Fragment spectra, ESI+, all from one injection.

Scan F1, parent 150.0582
[84.042 1];[87.025 1];[102.055 6] = C4H8NO2+;[104.052 44] = C4H10NS+;[105.053 1]
[133.031 44] = C5H9O2S+;[134.035 1];[135.028 1];[150.058 100] = C5H12NO2S+ precursor
The ion is C5H12NO2S+. Class: Carboxylic acids and derivatives. Estimated probability 1.00. RT 22 s.

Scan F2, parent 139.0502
[93.044 1] = C5H5N2+;[95.059 1] = C5H7N2+;[121.039 17] = C6H5N2O+;[122.022 1];[122.043 1]
[137.045 1];[139.050 100]
Ion C6H7N2O2+, likely [M+H]+ of C6H6N2O2; structure open. Estimated probability 0.99. RT 24 s.
Possible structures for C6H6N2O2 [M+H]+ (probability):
  Urocanic acid, O=C(O)C=Cc1cnc[nH]1 0.48
  2-aminonicotinic acid, Nc1ncccc1C(=O)O 0.05
  4-aminonicotinic acid, Nc1ccncc1C(=O)O 0.03
  not listed 0.44

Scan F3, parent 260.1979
[84.079 39] = C5H10N+;[86.095 69] = C5H12N+;[127.065 2];[129.102 8] = C6H13N2O+;[130.049 5] = C5H8NO3+
[132.101 72] = C6H14NO2+;[147.076 11] = C5H11N2O3+;[148.060 8];[156.981 3];[180.141 3]
[241.125 2];[243.136 2];[243.170 12] = C12H23N2O3+;[260.196 100] = C12H26N3O3+ precursor
Ion C12H26N3O3+, likely [M+H]+ of C12H25N3O3; structure open. Class: Carboxylic acids and derivatives. Estimated probability 0.96. RT 31 s.

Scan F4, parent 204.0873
[84.043 27];[86.095 100] = C5H12N+;[97.029 10] = C5H5O2+;[114.056 19] = C5H8NO2+;[120.075 15]
[126.054 38] = C6H8NO2+;[138.055 96] = C7H8NO2+;[144.065 68] = C6H10NO3+;[148.061 15] = C5H10NO4+;[158.115 20]
[168.067 46];[186.076 85] = C8H12NO4+;[187.083 18];[204.086 74] = C8H14NO5+ precursor
The ion is C8H14NO5+. Class: Organooxygen compounds. Possibly formed in the source. Estimated probability 1.00. RT 42 s.

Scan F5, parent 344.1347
[123.043 11] = C7H7O2+;[129.102 12];[136.075 13] = C8H10NO+;[148.076 10] = C9H10NO+;[165.059 10]
[182.082 7] = C9H12NO3+;[280.117 14] = C14H18NO5+;[308.114 25] = C15H18NO6+;[326.125 100] = C15H20NO7+;[327.130 18]
[342.117 9];[342.166 10];[342.210 8];[344.133 21] = C15H22NO8+ precursor
Best ion formula, uncertain: C15H22NO8+. Estimated probability 0.57. RT 43 s.
Possible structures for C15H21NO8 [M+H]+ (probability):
  N-Fructosyl tyrosine, O=C(O)C(Cc1ccc(O)cc1)NCC1(O)OC(CO)C(O)C1O 0.19
  not listed 0.81

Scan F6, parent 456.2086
[86.094 6];[132.103 13] = C6H14NO2+;[137.046 23];[144.103 10] = C7H14NO2+;[212.131 12]
[230.138 19] = C11H20NO4+;[258.135 26] = C12H20NO5+;[269.085 7] = C9H17O9+;[276.146 93] = C12H22NO6+;[277.150 9]
[438.198 100] = C18H32NO11+;[439.199 15];[454.230 7];[456.207 30] = C18H34NO12+ precursor
Ion C18H34NO12+, likely [M+H]+ of C18H33NO12; structure open. Estimated probability 0.94. RT 57 s.
Possible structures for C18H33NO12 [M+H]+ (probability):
  CC(C)CC(NCC1(O)OCC(O)C(OC2OC(CO)C(O)C(O)C2O)C1O)C(=O)O 0.30
  CC(C)CC(NCC1(O)OC(CO)C(OC2OC(CO)C(O)C(O)C2O)C1O)C(=O)O 0.20
  not listed 0.50

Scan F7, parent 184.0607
[113.964 8];[120.046 6];[133.839 8];[138.054 27] = C7H8NO2+;[140.074 6]
[141.958 12];[144.065 16];[148.040 34] = C8H6NO2+;[149.067 7];[158.015 7]
[159.969 23];[166.050 72] = C8H8NO3+;[168.061 8];[184.060 100] = C8H10NO4+ precursor
Ion C8H10NO4+, likely [M+H]+ of C8H9NO4; structure open. Estimated probability 0.95. RT 59 s.

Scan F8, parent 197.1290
[84.080 11] = C5H10N+;[86.096 7] = C5H12N+;[120.080 81] = C8H10N+;[121.083 14];[130.087 20] = C6H12NO2+
[139.085 8];[147.112 36] = C6H15N2O2+;[151.087 14] = C8H11N2O+;[154.088 8];[163.086 7] = C9H11N2O+
[173.987 10];[174.102 13];[179.118 12] = C10H15N2O+;[197.129 100] = C10H17N2O2+ precursor
The ion is C10H17N2O2+. Estimated probability 0.93. RT 104 s.

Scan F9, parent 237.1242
[84.080 5] = C5H10N+;[86.093 7];[120.081 100] = C8H10N+;[121.058 3];[121.083 5]
[129.102 8] = C6H13N2O+;[136.080 4];[147.113 3];[192.087 3];[192.104 3]
[201.124 4];[220.114 3];[228.118 3];[237.124 46] = C12H17N2O3+ precursor
Ion C12H17N2O3+, likely [M+H]+ of C12H16N2O3; structure open. Class: Carboxylic acids and derivatives. Estimated probability 0.95. RT 105 s.

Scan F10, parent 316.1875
[84.079 18];[86.095 63];[114.065 51] = C4H8N3O+;[116.070 100] = C5H10NO2+;[129.102 23] = C6H13N2O+
[173.128 35] = C8H17N2O2+;[185.165 46] = C10H21N2O+;[201.124 50] = C9H17N2O3+;[205.085 15] = C12H13O3+;[213.159 68] = C11H21N2O2+
[215.136 22];[217.122 26];[229.117 16] = C10H17N2O4+;[314.176 19]
Ion C14H26N3O5+, likely [M+H]+ of C14H25N3O5; structure open. Estimated probability 0.98. RT 106 s.

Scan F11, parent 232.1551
[84.079 3];[85.027 32];[86.095 2] = C5H12N+;[110.067 1];[116.069 1]
[129.102 3];[144.103 3] = C7H14NO2+;[159.091 2];[170.065 2];[173.081 14] = C8H13O4+
[174.086 1];[188.078 1];[222.138 1];[232.155 100] = C11H22NO4+ precursor
Level 3: CAR 4:0 | C11H21NO4 | [M+H]+. The spectrum gives chain length, not branching or attachment site. RT 106 s.

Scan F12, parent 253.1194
[84.080 6] = C5H10N+;[86.095 11] = C5H12N+;[120.080 43] = C8H10N+;[121.085 7];[129.102 17] = C6H13N2O+
[136.078 4];[149.061 5];[166.087 61] = C9H12NO2+;[167.090 7];[175.118 4]
[207.113 26] = C11H15N2O2+;[234.122 9];[235.106 7] = C12H15N2O3+;[253.119 100] = C12H17N2O4+ precursor
Tentative: Ser-phe (C12H16N2O4, [M+H]+), C(N)(CO)C(=O)NC(Cc1ccccc1)C(=O)O, or a close isomer. RT 106 s.

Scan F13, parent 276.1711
[84.080 8] = C5H10N+;[86.095 5] = C5H12N+;[91.052 5];[120.080 17] = C8H10N+;[129.101 5] = C6H13N2O+
[136.075 11] = C8H10NO+;[175.087 18] = C10H11N2O+;[186.129 7] = C13H16N+;[214.128 4];[231.152 15]
[232.151 4];[259.145 49] = C15H19N2O2+;[260.148 13];[276.171 100] = C15H22N3O2+ precursor
The ion is C15H22N3O2+. Class: Carboxylic acids and derivatives. Estimated probability 1.00. RT 109 s.
Possible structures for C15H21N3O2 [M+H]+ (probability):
  3-(4-aminobutyl)-6-benzylpiperazine-2,5-dione, NCCCCC1NC(=O)C(Cc2ccccc2)NC1=O 0.41
  not listed 0.59

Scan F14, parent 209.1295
[84.078 3];[86.096 6] = C5H12N+;[108.046 1];[129.102 4] = C6H13N2O+;[143.117 2] = C7H15N2O+
[148.116 1];[149.107 23] = C9H13N2+;[150.069 1];[150.114 3];[163.124 2] = C10H15N2+
[175.124 1];[191.118 29] = C11H15N2O+;[192.122 3];[209.129 100] = C11H17N2O2+ precursor
The ion is C11H17N2O2+. Estimated probability 1.00. RT 110 s.

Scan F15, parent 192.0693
[98.060 12] = C5H8NO+;[102.054 4] = C4H8NO2+;[104.052 46] = C4H10NS+;[133.032 20] = C5H9O2S+ (*C(CCSC)C(=O)O);[144.066 100] = C6H10NO3+
[145.074 7];[146.063 45] = C6H12NOS+;[150.058 56] = C5H12NO2S+;[151.059 3];[169.117 6]
[170.125 4];[174.018 3];[174.059 27] = C7H12NO2S+;[192.069 40] = C7H14NO3S+ precursor
Level 2: N-acetyl-dl-methionine | C7H13NO3S | [M+H]+ | CSCCC(N=C(C)O)C(=O)O No standard was run, so an isomer is possible. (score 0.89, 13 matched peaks). RT 116 s.

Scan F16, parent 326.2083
[84.081 8] = C5H10N+;[86.095 22];[116.071 10] = C5H10NO2+;[120.082 11];[129.102 11] = C6H13N2O+
[166.062 11];[183.148 19] = C10H19N2O+;[211.145 41] = C11H19N2O2+;[212.152 8];[213.124 100] = C10H17N2O3+
[214.127 19];[324.160 11];[324.191 10];[326.209 92] = C16H28N3O4+ precursor
Ion C16H28N3O4+, likely [M+H]+ of C16H27N3O4; structure open. Class: Polypeptides. Estimated probability 0.93. RT 118 s.
Possible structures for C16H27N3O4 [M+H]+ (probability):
  Ile-Pro-Pro, CCC(C)C(N)C(=O)N1CCCC1C(=O)N1CCCC1C(=O)O 0.47
  Leu-Pro-Pro, CC(C)CC(N)C(=O)N1CCCC1C(=O)N1CCCC1C(=O)O 0.32
  not listed 0.21

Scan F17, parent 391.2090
[86.095 11];[116.070 8] = C5H10NO2+;[129.102 12] = C6H13N2O+;[212.130 11] = C11H18NO3+;[229.154 7] = C11H21N2O3+
[230.140 46] = C11H20NO4+;[307.167 24] = C16H23N2O4+;[355.188 62] = C17H27N2O6+;[356.191 10];[373.198 41] = C17H29N2O7+
[374.204 7];[389.203 9];[389.242 21];[391.207 100] = C17H31N2O8+ precursor
Ion C17H31N2O8+, likely [M+H]+ of C17H30N2O8; structure open. Class: Carboxylic acids and derivatives. Estimated probability 0.95. RT 119 s.

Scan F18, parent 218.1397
[86.094 4];[110.072 4];[116.071 5] = C5H10NO2+;[120.080 8] = C8H10N+;[144.101 7] = C7H14NO2+
[154.122 7] = C9H16NO+;[156.076 5];[158.081 4];[172.075 4];[172.134 100] = C9H18NO2+
[173.137 7];[175.117 4];[200.136 4];[218.140 59] = C10H20NO4+ precursor
The ion is C10H20NO4+. Estimated probability 1.00. RT 120 s.

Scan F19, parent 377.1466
[86.095 2];[120.079 2];[172.087 10] = C10H10N3+;[173.088 2];[198.066 4] = C11H8N3O+
[200.081 2] = C11H10N3O+;[216.078 5];[243.089 48];[244.092 7];[359.137 2] = C17H19N4O5+
[360.121 1];[362.176 2];[375.219 2];[377.147 100] = C17H21N4O6+ precursor
C17H20N4O6, [M+H]+: Riboflavin or an isomer (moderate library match). Cc1cc2nc3c(=O)[nH]c(=O)nc-3n(CC(O)C(O)C(O)CO)c2cc1C. Belongs to Organoheterocyclic compounds / Pteridines and derivatives. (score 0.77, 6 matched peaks). RT 146 s.

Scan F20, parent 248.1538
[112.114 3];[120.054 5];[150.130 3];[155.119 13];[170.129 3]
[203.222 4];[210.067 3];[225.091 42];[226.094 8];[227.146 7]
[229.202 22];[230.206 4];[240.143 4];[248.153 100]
No annotation. RT 149 s.

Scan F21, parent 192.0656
[120.080 32] = C8H10N+;[128.048 10] = C9H6N+;[131.095 2];[132.044 2];[133.100 5]
[135.041 3];[146.060 100] = C9H8NO+;[147.063 7];[170.097 5];[174.055 51] = C10H8NO2+
[175.030 2];[175.056 4];[192.065 38] = C10H10NO3+ precursor
Ion C10H10NO3+, likely [M+H]+ of C10H9NO3; structure open. Estimated probability 0.98. RT 151 s.
Possible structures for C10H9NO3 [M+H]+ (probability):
  (2-oxo-2,3-dihydro-1H-indol-3-yl)acetic acid, O=C(O)CC1C(O)=Nc2ccccc21 0.38
  not listed 0.62

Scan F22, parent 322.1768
[86.093 42];[116.072 18] = C5H10NO2+;[120.080 57] = C8H10N+;[129.102 100] = C6H13N2O+;[143.117 74] = C7H15N2O+
[157.097 63] = C7H13N2O2+;[157.136 17];[166.088 62];[171.115 62] = C13H15+;[182.090 13]
[244.168 68];[303.138 13];[320.162 41];[322.176 45] = C16H24N3O4+ precursor
Ion C16H24N3O4+, likely [M+H]+ of C16H23N3O4; structure open. Estimated probability 0.96. RT 151 s.

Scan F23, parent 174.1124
[86.094 80];[101.977 7];[128.107 100] = C7H14NO+;[129.109 10];[132.025 5]
[132.101 93] = C6H14NO2+;[146.059 7];[150.015 4];[151.090 4];[151.981 4]
[155.982 4];[156.103 25];[159.079 6];[174.113 56] = C8H16NO3+ precursor
Level 2: N-acetyl-l-leucine | C8H15NO3 | [M+H]+ | CC(=O)NC(CC(C)C)C(=O)O A positional isomer or stereoisomer could give the same spectrum. Belongs to Carboxylic acids and derivatives. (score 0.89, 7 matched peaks). RT 152 s.

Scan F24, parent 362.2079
[86.095 37];[104.050 12] = C7H6N+;[116.069 79];[120.080 100] = C8H10N+;[129.102 14] = C6H13N2O+
[136.075 17] = C8H10NO+;[213.124 25] = C10H17N2O3+;[213.159 14] = C11H21N2O2+;[219.150 29] = C13H19N2O+;[245.128 18] = C14H17N2O2+
[247.145 64] = C14H19N2O2+;[360.191 60];[360.233 14];[362.208 32] = C19H28N3O4+ precursor
Ion C19H28N3O4+, likely [M+H]+ of C19H27N3O4; structure open. Estimated probability 0.93. RT 152 s.
Possible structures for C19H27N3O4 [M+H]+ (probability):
  Phe-Val-Pro, CC(C)C(NC(=O)C(N)Cc1ccccc1)C(=O)N1CCCC1C(=O)O 0.11
  Val-Phe-Pro, CC(C)C(N)C(=O)NC(Cc1ccccc1)C(=O)N1CCCC1C(=O)O 0.05
  not listed 0.84

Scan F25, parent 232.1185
[84.079 20] = C5H10N+;[86.095 82];[97.064 18] = C6H9O+;[126.057 19];[132.102 48] = C6H14NO2+
[133.073 12];[168.102 32] = C9H14NO2+;[169.106 15];[186.112 24] = C9H16NO3+;[188.114 21]
[192.134 10];[193.108 10] = C8H17O5+;[214.108 100] = C10H16NO4+;[232.118 75] = C10H18NO5+ precursor
Ion C10H18NO5+, likely [M+H]+ of C10H17NO5; structure open. Class: Carboxylic acids and derivatives. Estimated probability 0.95. RT 153 s.
Possible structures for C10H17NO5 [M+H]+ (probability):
  N-succinyl-leucine, CC(C)CC(NC(=O)CCC(=O)O)C(=O)O 0.43
  2-(3-carboxypropanoylamino)-3-methylpentanoic acid, CCC(C)C(NC(=O)CCC(=O)O)C(=O)O 0.09
  not listed 0.48

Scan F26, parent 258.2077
[86.095 1] = C5H12N+;[211.146 1];[222.187 4] = C14H24NO+;[223.191 1];[240.198 22] = C14H26NO2+
[241.133 1];[241.200 3];[258.208 100] = C14H28NO3+ precursor
Ion C14H28NO3+, likely [M+H]+ of C14H27NO3; structure open. Estimated probability 0.93. RT 155 s.
Possible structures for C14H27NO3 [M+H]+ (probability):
  CC1NC(CCCCCCCC(=O)O)CCC1O 0.21
  not listed 0.79

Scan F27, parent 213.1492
[93.069 8] = C7H9+;[95.084 7];[133.101 5] = C10H13+;[134.104 7];[135.082 6]
[135.116 100] = C10H15+;[136.119 14];[139.079 8];[149.126 8];[149.916 4]
[177.129 19] = C12H17O+;[195.138 62] = C12H19O2+;[196.141 7];[213.148 42] = C12H21O3+ precursor
Ion C12H21O3+, likely [M+H]+ of C12H20O3; structure open. Estimated probability 0.93. RT 160 s.
Possible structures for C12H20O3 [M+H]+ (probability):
  cucurbic acid, CCC=CCC1C(O)CCC1CC(=O)O 0.49
  CCC=CCC1CCC(O)C1CC(=O)O 0.04
  CCCCCC12OC(=O)CC1CCC2O 0.03
  not listed 0.44

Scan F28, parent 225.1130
[91.052 15];[119.085 66] = C9H11+;[120.085 9];[133.100 14] = C10H13+;[137.095 23] = C9H13O+
[147.078 8];[151.111 11] = C10H15O+;[161.096 18] = C11H13O+;[165.091 90] = C10H13O2+;[179.108 100] = C11H15O2+
[180.113 7];[189.092 28] = C12H13O2+;[207.104 28];[225.116 15]
The ion is C12H17O4+. Estimated probability 1.00. RT 163 s.

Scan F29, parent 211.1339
[133.101 26] = C10H13+;[141.054 5] = C7H9O3+;[147.117 8] = C11H15+;[151.085 7];[151.113 37] = C10H15O+
[152.120 6];[155.071 21] = C8H11O3+;[166.089 8];[168.105 6];[169.125 5]
[193.124 28] = C12H17O2+;[194.037 5];[195.143 8];[211.134 100] = C12H19O3+ precursor
The ion is C12H19O3+. Estimated probability 1.00. RT 163 s.
Possible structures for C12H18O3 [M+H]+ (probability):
  Jasmonic acid, CCC=CCC1C(=O)CCC1CC(=O)O 0.07
  CC1CC2=C(C1)C(CC(=O)O)OC(C)C2 0.03
  not listed 0.90

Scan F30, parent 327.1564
[86.096 35] = C5H12N+;[120.081 25] = C8H10N+;[126.091 25] = C7H12NO+;[136.073 57];[164.072 93]
[182.083 100];[183.078 21];[222.112 32] = C12H16NO3+;[250.111 61];[267.135 20] = C13H19N2O4+
[274.112 28];[292.119 70] = C15H18NO5+;[325.176 25];[327.154 27] = C15H23N2O6+ precursor
The ion is C15H23N2O6+. Estimated probability 0.99. RT 168 s.

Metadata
Organism: Mus musculus
MS platform: maXis
Preparation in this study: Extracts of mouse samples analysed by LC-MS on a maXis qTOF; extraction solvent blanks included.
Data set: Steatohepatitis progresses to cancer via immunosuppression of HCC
